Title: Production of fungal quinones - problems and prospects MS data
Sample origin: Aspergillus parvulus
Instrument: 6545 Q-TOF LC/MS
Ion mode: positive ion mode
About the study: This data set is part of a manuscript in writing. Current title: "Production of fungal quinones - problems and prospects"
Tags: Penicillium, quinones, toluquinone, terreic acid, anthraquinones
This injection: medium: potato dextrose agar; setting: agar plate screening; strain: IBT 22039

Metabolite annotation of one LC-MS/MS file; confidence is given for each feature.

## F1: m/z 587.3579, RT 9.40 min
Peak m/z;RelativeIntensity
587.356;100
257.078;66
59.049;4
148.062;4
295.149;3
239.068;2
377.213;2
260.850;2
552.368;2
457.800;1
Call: Unknown.

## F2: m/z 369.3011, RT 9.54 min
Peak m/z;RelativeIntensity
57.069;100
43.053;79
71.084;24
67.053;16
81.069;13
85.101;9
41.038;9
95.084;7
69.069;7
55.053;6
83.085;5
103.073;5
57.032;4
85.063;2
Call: Ion formula C22H41O4+; adduct and structure open. (p = 0.99).
Peak assignments: 95.084 C7H11+; 85.101 C6H13+; 83.085 C6H11+; 81.069 C6H9+; 71.084 C5H11+; 69.069 C5H9+; 67.053 C5H7+; 57.069 C4H9+; 43.053 C3H7+; 41.038 C3H5+

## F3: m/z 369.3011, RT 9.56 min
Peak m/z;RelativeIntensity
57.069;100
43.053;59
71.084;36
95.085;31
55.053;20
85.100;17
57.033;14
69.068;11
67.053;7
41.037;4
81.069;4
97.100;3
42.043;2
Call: Ion formula C22H41O4+; adduct and structure open. (p = 0.99).
Peak assignments: 95.085 C7H11+; 85.100 C6H13+; 71.084 C5H11+; 57.069 C4H9+; 57.033 C3H5O+; 55.053 C4H7+; 43.053 C3H7+
